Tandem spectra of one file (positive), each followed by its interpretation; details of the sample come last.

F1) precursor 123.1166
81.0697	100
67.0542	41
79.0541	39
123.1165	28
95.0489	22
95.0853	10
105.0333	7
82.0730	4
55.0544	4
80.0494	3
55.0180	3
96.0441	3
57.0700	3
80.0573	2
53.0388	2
Ion formula C9H15+; adduct and structure open. Confidence 0.98. RT = 2.7 min.
Annotated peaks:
  123.1165 C9H15+ precursor
  95.0853 C7H11+ (C2H4 lost)
  81.0697 C6H9+ (C3H6 lost)
  79.0541 C6H7+ (C3H8 lost)
  67.0542 C5H7+ (C4H8 lost)

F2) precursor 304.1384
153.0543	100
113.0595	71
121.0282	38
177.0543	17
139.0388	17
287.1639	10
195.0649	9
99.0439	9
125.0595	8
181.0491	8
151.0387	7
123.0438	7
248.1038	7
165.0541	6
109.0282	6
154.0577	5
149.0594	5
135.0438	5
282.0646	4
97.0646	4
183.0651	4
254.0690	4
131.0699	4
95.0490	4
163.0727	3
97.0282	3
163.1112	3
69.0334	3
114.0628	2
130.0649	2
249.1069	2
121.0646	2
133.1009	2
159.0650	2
C13H22NO7+; most likely C13H18O7 as [M+NH4]+. No structure assigned. Confidence 0.99. RT = 2.8 min.
Annotated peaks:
  195.0649 C10H11O4+
  177.0543 C10H9O3+
  165.0541 C9H9O3+
  153.0543 C8H9O3+
  151.0387 C8H7O3+
  149.0594 C9H9O2+
  139.0388 C7H7O3+
  135.0438 C8H7O2+
  125.0595 C7H9O2+
  123.0438 C7H7O2+
  121.0282 C7H5O2+
  113.0595 C6H9O2+
  109.0282 C6H5O2+
  99.0439 C5H7O2+
  97.0646 C6H9O+

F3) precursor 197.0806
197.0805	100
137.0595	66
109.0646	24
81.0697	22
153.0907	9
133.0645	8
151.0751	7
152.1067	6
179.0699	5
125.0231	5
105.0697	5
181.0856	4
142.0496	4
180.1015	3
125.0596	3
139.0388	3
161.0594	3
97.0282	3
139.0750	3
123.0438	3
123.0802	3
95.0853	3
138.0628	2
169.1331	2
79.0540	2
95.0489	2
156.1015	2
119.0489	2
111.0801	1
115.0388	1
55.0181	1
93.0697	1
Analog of Terrein (CCCC1CC(=O)C(=O)C1=O); mass difference +42.0106, +C2H2O. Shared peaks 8, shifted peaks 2. Likely C10H12O4, observed as [M+H]+. The scaffold is a hypothesis. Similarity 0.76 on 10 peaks. RT = 2.8 min.
Annotated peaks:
  197.0805 C10H13O4+ precursor
  179.0699 C10H11O3+ (H2O lost)
  161.0594 C10H9O2+ (2 H2O lost)
  151.0751 C9H11O2+ (CH2O2 lost)
  137.0595 C8H9O2+ (C2H4O2 lost)
  133.0645 C9H9O+ (CH2O2 + H2O lost)
  123.0802 C8H11O+ (C2H2O3 lost)
  119.0489 C8H7O+ (C2H6O3 lost)
  109.0646 C7H9O+ (C3H4O3 lost)
  95.0489 C6H7O+
  93.0697 C7H9+
  81.0697 C6H9+
  79.0540 C6H7+

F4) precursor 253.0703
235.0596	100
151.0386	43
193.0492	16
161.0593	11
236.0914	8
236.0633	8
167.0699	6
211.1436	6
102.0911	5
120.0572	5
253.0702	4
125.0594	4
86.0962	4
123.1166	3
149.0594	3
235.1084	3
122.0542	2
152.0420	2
C12H13O6+; most likely C12H12O6 as [M+H]+. No structure assigned. Confidence 0.99. RT = 2.8 min.
Structure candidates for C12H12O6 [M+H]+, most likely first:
  Cc1cc(O)cc2c1C(=O)CC(O)(CC(=O)O)O2 (in silico): 10%
  5-(2,4-dihydroxy-6-methylphenyl)-3,5-dioxopentanoic acid, Cc1cc(O)cc(O)c1C(=O)CC(=O)CC(=O)O: 6%
  CC1(O)CC(=O)c2c(CC(=O)O)cc(O)cc2O1 (in silico): 6%
  not listed: 78%
Annotated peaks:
  253.0702 C12H13O6+ precursor
  235.0596 C12H11O5+ (H2O lost)
  193.0492 C10H9O4+ (C2H4O2 lost)
  167.0699 C9H11O3+ (C3H2O3 lost)
  161.0593 C10H9O2+ (C2H4O4 lost)
  151.0386 C8H7O3+

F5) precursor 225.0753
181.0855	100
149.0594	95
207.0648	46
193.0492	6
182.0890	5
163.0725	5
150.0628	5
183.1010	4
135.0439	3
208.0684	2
C11H13O5+; most likely C11H12O5 as [M+H]+. No structure assigned. Confidence 0.99. RT = 2.6 min.
Annotated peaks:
  207.0648 C11H11O4+ (H2O lost)
  193.0492 C10H9O4+ (CH4O lost)
  181.0855 C10H13O3+ (CO2 lost)
  149.0594 C9H9O2+ (C2H4O3 lost)

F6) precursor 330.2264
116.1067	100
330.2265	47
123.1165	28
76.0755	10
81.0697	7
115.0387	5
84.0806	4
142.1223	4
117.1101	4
C17H32NO5+; most likely C17H31NO5 as [M+H]+. No structure assigned. Class: Fatty Acyls. Confidence 0.97. RT = 2.8 min.
Structure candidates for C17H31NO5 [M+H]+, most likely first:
  COCCN1C(C)(C)CC(OC(=O)CCCC(=O)O)CC1(C)C (in silico): 9%
  COCCN1C(C)(C)CC(OC(=O)CCC(=O)OC)CC1(C)C (in silico): 6%
  not listed: 85%
Annotated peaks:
  330.2265 C17H32NO5+ precursor
  142.1223 C8H16NO+
  123.1165 C9H15+
  116.1067 C6H14NO+
  115.0387 C5H7O3+
  84.0806 C5H10N+
  81.0697 C6H9+
  76.0755 C3H10NO+

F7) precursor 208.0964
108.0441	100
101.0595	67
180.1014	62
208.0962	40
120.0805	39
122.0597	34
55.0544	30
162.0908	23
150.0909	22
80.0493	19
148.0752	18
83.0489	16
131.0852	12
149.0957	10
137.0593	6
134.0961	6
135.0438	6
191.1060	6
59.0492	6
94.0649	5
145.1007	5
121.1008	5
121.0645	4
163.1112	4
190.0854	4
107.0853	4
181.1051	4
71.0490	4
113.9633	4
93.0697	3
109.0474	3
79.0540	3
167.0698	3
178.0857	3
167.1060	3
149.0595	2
Ion formula C11H14NO3+; adduct and structure open. Confidence 0.99. RT = 2.7 min.
Annotated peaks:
  208.0962 C11H14NO3+ precursor
  180.1014 C10H14NO2+ (CO lost)
  162.0908 C10H12NO+ (CH2O2 lost)
  150.0909 C9H12NO+ (C2H2O2 lost)
  149.0957 C10H13O+ (CHNO2 lost)
  148.0752 C9H10NO+ (C2H4O2 lost)
  137.0593 C8H9O2+ (C3H5NO lost)
  135.0438 C8H7O2+ (C3H7NO lost)
  134.0961 C9H12N+ (C2H2O3 lost)
  131.0852 C10H11+ (CH3NO3 lost)
  122.0597 C7H8NO+ (C4H6O2 lost)
  121.1008 C9H13+ (C2HNO3 lost)
  121.0645 C8H9O+ (C3H5NO2 lost)
  120.0805 C8H10N+ (C3H4O3 lost)
  108.0441 C6H6NO+
  101.0595 C5H9O2+
  94.0649 C6H8N+
  83.0489 C5H7O+
  80.0493 C5H6N+
  59.0492 C3H7O+
  55.0544 C4H7+

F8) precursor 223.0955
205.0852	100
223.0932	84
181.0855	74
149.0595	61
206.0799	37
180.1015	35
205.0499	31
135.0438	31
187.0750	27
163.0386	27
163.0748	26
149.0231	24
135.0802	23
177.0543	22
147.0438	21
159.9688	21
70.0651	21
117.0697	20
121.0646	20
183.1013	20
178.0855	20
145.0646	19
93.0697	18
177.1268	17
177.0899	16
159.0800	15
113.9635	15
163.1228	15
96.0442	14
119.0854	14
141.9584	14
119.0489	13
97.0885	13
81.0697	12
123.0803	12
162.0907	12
C12H15O4+ fits the precursor and fragments; [M+H]+ of C12H14O4. Structure not assigned. RT = 2.8 min.
Annotated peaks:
  205.0852 C12H13O3+ (H2O lost)
  187.0750 C12H11O2+ (2 H2O lost)
  181.0855 C10H13O3+ (C2H2O lost)
  177.0899 C11H13O2+ (CH2O2 lost)
  177.0543 C10H9O3+ (C2H6O lost)
  163.0748 C10H11O2+ (C2H4O2 lost)
  163.0386 C9H7O3+ (C3H8O lost)
  159.0800 C11H11O+ (CH2O2 + H2O lost)
  149.0595 C9H9O2+ (C3H6O2 lost)
  149.0231 C8H5O3+ (C4H10O lost)
  147.0438 C9H7O2+ (C3H8O2 lost)
  145.0646 C10H9O+ (C2H6O3 lost)
  135.0802 C9H11O+ (C3H4O3 lost)
  135.0438 C8H7O2+ (C4H8O2 lost)
  123.0803 C8H11O+
  121.0646 C8H9O+
  119.0854 C9H11+
  119.0489 C8H7O+
  117.0697 C9H9+
  93.0697 C7H9+
  81.0697 C6H9+

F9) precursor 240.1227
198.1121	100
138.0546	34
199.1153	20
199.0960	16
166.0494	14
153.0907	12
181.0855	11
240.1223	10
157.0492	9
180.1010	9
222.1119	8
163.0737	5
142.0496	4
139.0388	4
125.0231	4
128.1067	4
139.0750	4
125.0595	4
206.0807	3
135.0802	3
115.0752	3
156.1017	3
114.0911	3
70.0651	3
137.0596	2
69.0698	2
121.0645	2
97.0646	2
C12H18NO4+; most likely C12H17NO4 as [M+H]+. No structure assigned. Confidence 0.98. RT = 2.9 min.
Annotated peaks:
  240.1223 C12H18NO4+ precursor
  222.1119 C12H16NO3+ (H2O lost)
  199.0960 C10H15O4+ (C2H3N lost)
  198.1121 C10H16NO3+ (C2H2O lost)
  181.0855 C10H13O3+ (C2H5NO lost)
  180.1010 C10H14NO2+ (C2H4O2 lost)
  166.0494 C8H8NO3+ (C4H10O lost)
  157.0492 C7H9O4+ (C5H9N lost)
  153.0907 C9H13O2+ (C3H5NO2 lost)
  142.0496 C6H8NO3+ (C6H10O lost)
  139.0388 C7H7O3+
  138.0546 C7H8NO2+
  125.0231 C6H5O3+

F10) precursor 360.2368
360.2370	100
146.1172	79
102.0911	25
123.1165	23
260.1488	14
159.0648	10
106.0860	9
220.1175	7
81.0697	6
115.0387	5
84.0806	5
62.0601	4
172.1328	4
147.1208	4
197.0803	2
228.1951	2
C18H34NO6+; most likely C18H33NO6 as [M+H]+. No structure assigned. Confidence 0.98. RT = 2.7 min.
Structure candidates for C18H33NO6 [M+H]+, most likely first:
  COC(=O)CCC(=O)OC1CC(C)(C)N(OCC(C)(C)O)C(C)(C)C1: 4%
  CC(C)(O)CON1C(C)(C)CC(OC(=O)CCCC(=O)O)CC1(C)C: 3%
  CC1(C)CC(O)CC(C)(C)N1CCOCCOC(=O)CCCC(=O)O (in silico): 3%
  not listed: 90%
Annotated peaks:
  360.2370 C18H34NO6+ precursor
  260.1488 C12H22NO5+
  220.1175 C9H18NO5+
  172.1328 C9H18NO2+
  159.0648 C7H11O4+
  146.1172 C7H16NO2+
  123.1165 C9H15+
  115.0387 C5H7O3+
  106.0860 C4H12NO2+
  102.0911 C5H12NO+
  84.0806 C5H10N+
  81.0697 C6H9+
  62.0601 C2H8NO+

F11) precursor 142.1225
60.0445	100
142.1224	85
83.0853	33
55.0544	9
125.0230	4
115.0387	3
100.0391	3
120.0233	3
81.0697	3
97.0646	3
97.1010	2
C8H16NO+; most likely C8H15NO as [M+H]+. No structure assigned. Confidence 0.93. RT = 2.9 min.
Structure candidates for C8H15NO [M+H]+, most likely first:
  N-Cyclohexylacetamide, CC(=O)NC1CCCCC1: 47%
  not listed: 53%
Annotated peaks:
  142.1224 C8H16NO+ precursor
  83.0853 C6H11+ (C2H5NO lost)
  60.0445 C2H6NO+ (C6H10 lost)
  55.0544 C4H7+ (C4H9NO lost)

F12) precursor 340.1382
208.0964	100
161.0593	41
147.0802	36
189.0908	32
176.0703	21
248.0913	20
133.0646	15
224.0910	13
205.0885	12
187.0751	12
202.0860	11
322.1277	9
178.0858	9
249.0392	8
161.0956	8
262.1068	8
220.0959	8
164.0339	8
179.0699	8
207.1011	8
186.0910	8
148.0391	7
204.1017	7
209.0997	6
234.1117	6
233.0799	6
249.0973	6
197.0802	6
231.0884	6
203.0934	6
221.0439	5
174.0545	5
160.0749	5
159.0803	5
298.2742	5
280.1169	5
C16H22NO7+; most likely C16H21NO7 as [M+H]+. No structure assigned. Confidence 0.98. RT = 2.6 min.
Annotated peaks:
  322.1277 C16H20NO6+ (H2O lost)
  280.1169 C14H18NO5+ (C2H4O2 lost)
  262.1068 C14H16NO4+ (C2H6O3 lost)
  248.0913 C13H14NO4+ (C3H8O3 lost)
  234.1117 C13H16NO3+
  233.0799 C13H13O4+
  224.0910 C11H14NO4+
  221.0439 C11H9O5+
  220.0959 C12H14NO3+
  208.0964 C11H14NO3+
  207.1011 C12H15O3+
  205.0885 C15H11N+•
  204.1017 C12H14NO2+
  202.0860 C12H12NO2+
  197.0802 C10H13O4+
  189.0908 C12H13O2+
  187.0751 C12H11O2+
  186.0910 C12H12NO+
  179.0699 C10H11O3+
  178.0858 C10H12NO2+
  176.0703 C10H10NO2+
  174.0545 C10H8NO2+
  164.0339 C8H6NO3+
  161.0956 C11H13O+
  161.0593 C10H9O2+
  160.0749 C10H10NO+
  159.0803 C11H11O+
  148.0391 C8H6NO2+
  147.0802 C10H11O+
  133.0646 C9H9O+

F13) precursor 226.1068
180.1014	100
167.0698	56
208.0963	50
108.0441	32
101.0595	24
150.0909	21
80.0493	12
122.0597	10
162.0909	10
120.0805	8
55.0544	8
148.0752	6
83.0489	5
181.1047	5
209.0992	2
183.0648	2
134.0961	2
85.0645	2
C11H16NO4+; most likely C11H15NO4 as [M+H]+. No structure assigned. Confidence 0.99. RT = 2.7 min.
Structure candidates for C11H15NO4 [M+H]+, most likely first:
  5-[2-formyl-5-(hydroxymethyl)pyrrol-1-yl]pentanoic acid, O=Cc1ccc(CO)n1CCCCC(=O)O (in silico): 11%
  not listed: 89%
Annotated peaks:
  208.0963 C11H14NO3+ (H2O lost)
  180.1014 C10H14NO2+ (CH2O2 lost)
  167.0698 C9H11O3+ (C2H5NO lost)
  162.0909 C10H12NO+ (CH2O2 + H2O lost)
  150.0909 C9H12NO+ (C2H4O3 lost)
  148.0752 C9H10NO+ (C2H6O3 lost)
  122.0597 C7H8NO+
  120.0805 C8H10N+
  108.0441 C6H6NO+
  101.0595 C5H9O2+
  83.0489 C5H7O+
  80.0493 C5H6N+
  55.0544 C4H7+

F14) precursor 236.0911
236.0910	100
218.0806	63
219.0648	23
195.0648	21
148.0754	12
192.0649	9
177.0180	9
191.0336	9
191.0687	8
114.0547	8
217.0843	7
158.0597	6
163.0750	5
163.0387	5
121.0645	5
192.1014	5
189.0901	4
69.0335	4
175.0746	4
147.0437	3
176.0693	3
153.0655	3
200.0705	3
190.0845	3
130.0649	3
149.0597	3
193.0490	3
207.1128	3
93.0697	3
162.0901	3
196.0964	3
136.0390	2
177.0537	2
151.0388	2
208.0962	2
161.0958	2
Ion formula C12H14NO4+; adduct and structure open. Confidence 0.96. RT = 2.8 min.
Annotated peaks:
  236.0910 C12H14NO4+ precursor
  219.0648 C12H11O4+ (NH3 lost)
  218.0806 C12H12NO3+ (H2O lost)
  200.0705 C12H10NO2+ (2 H2O lost)
  195.0648 C10H11O4+ (C2H3N lost)
  193.0490 C10H9O4+ (C2H5N lost)
  192.1014 C11H14NO2+ (CO2 lost)
  192.0649 C10H10NO3+ (C2H4O lost)
  191.0336 C10H7O4+ (C2H7N lost)
  177.0180 C9H5O4+ (C3H9N lost)
  176.0693 C10H10NO2+ (C2H4O2 lost)
  175.0746 C11H11O2+ (CH3NO2 lost)
  163.0750 C10H11O2+ (C2H3NO2 lost)
  163.0387 C9H7O3+ (C3H7NO lost)
  162.0901 C10H12NO+ (C2H2O3 lost)
  158.0597 C10H8NO+ (C2H6O3 lost)
  149.0597 C9H9O2+ (C3H5NO2 lost)
  148.0754 C9H10NO+ (C3H4O3 lost)
  147.0437 C9H7O2+ (C3H7NO2 lost)
  130.0649 C9H8N+
  121.0645 C8H9O+
  114.0547 C5H8NO2+
  93.0697 C7H9+
  69.0335 C4H5O+

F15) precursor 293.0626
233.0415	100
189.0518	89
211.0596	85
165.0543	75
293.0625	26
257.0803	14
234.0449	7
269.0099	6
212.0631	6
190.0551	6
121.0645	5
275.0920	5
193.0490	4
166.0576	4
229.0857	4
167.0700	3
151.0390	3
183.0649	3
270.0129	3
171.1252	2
C12H14NaO7+; most likely C12H14O7 as [M+Na]+. No structure assigned. Confidence 0.99. RT = 2.8 min.
Annotated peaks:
  293.0625 C12H14NaO7+ precursor
  233.0415 C10H10NaO5+ (C2H4O2 lost)
  211.0596 C10H11O5+ (C2H3NaO2 lost)
  193.0490 C10H9O4+
  189.0518 C9H10NaO3+
  165.0543 C9H9O3+
  121.0645 C8H9O+

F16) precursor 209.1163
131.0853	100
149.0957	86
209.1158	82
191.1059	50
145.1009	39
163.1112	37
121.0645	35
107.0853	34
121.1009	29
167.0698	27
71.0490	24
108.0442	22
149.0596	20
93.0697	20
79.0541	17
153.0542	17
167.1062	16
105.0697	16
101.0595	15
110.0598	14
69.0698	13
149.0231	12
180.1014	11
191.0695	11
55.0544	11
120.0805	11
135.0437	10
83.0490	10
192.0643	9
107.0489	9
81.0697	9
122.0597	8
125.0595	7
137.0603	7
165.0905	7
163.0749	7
Precursor ion composition C12H17O3+; no structure assigned. RT = 2.7 min.
Annotated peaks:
  209.1158 C12H17O3+ precursor
  191.1059 C12H15O2+ (H2O lost)
  167.1062 C10H15O2+ (C2H2O lost)
  167.0698 C9H11O3+ (C3H6 lost)
  165.0905 C10H13O2+ (C2H4O lost)
  163.1112 C11H15O+ (CH2O2 lost)
  163.0749 C10H11O2+ (C2H6O lost)
  153.0542 C8H9O3+ (C4H8 lost)
  149.0957 C10H13O+ (C2H4O2 lost)
  149.0596 C9H9O2+ (C3H8O lost)
  145.1009 C11H13+ (CH2O2 + H2O lost)
  137.0603 C8H9O2+ (C4H8O lost)
  135.0437 C8H7O2+ (C4H10O lost)
  131.0853 C10H11+ (C2H6O3 lost)
  125.0595 C7H9O2+ (C5H8O lost)
  121.1009 C9H13+ (C3H4O3 lost)
  121.0645 C8H9O+ (C4H8O2 lost)
  107.0853 C8H11+
  107.0489 C7H7O+
  105.0697 C8H9+
  101.0595 C5H9O2+
  93.0697 C7H9+
  83.0490 C5H7O+
  81.0697 C6H9+
  79.0541 C6H7+
  71.0490 C4H7O+
  69.0698 C5H9+
  55.0544 C4H7+

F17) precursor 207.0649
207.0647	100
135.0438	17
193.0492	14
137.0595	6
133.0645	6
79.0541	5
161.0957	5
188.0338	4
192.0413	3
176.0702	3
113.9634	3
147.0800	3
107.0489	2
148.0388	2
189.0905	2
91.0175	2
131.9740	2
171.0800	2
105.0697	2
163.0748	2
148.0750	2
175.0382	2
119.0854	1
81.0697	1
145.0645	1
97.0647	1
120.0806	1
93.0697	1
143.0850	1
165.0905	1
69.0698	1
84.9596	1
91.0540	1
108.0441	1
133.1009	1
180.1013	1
Ion formula C11H11O4+; adduct and structure open. Confidence 0.99. RT = 2.6 min.
Annotated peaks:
  207.0647 C11H11O4+ precursor
  193.0492 C10H9O4+ (CH2 lost)
  192.0413 C10H8O4+•
  175.0382 C10H7O3+ (CH4O lost)
  163.0748 C10H11O2+ (CO2 lost)
  145.0645 C10H9O+ (CH2O3 lost)
  137.0595 C8H9O2+ (C3H2O2 lost)
  135.0438 C8H7O2+ (C3H4O2 lost)
  133.0645 C9H9O+ (C2H2O3 lost)
  119.0854 C9H11+ (C2O4 lost)
  107.0489 C7H7O+
  105.0697 C8H9+
  93.0697 C7H9+
  91.0540 C7H7+
  79.0541 C6H7+

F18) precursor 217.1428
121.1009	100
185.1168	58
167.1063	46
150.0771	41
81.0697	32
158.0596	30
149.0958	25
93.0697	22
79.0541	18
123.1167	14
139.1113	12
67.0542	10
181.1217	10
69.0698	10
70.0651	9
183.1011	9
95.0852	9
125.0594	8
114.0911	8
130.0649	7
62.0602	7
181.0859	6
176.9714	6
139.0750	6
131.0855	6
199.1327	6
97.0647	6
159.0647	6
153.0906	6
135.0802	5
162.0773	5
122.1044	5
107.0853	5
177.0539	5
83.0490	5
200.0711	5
C11H21O4+; most likely C11H20O4 as [M+H]+. No structure assigned. Confidence 0.95. RT = 2.7 min.
Annotated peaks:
  199.1327 C11H19O3+ (H2O lost)
  185.1168 C10H17O3+ (CH4O lost)
  183.1011 C10H15O3+ (CH6O lost)
  181.1217 C11H17O2+ (2 H2O lost)
  167.1063 C10H15O2+ (CH6O2 lost)
  153.0906 C9H13O2+ (C2H8O2 lost)
  149.0958 C10H13O+ (CH8O3 lost)
  139.1113 C9H15O+ (C2H6O3 lost)
  139.0750 C8H11O2+ (C3H10O2 lost)
  135.0802 C9H11O+ (C2H10O3 lost)
  131.0855 C10H11+ (CH10O4 lost)
  123.1167 C9H15+ (C2H6O4 lost)
  121.1009 C9H13+ (C2H8O4 lost)
  107.0853 C8H11+
  97.0647 C6H9O+
  95.0852 C7H11+
  93.0697 C7H9+
  83.0490 C5H7O+
  81.0697 C6H9+
  79.0541 C6H7+
  69.0698 C5H9+
  67.0542 C5H7+

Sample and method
Mass spectrometer: Q Exactive
Run type: pooled QC
Method: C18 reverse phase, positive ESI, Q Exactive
Project: Chemical and Genetic Fungal Diversity
Accession: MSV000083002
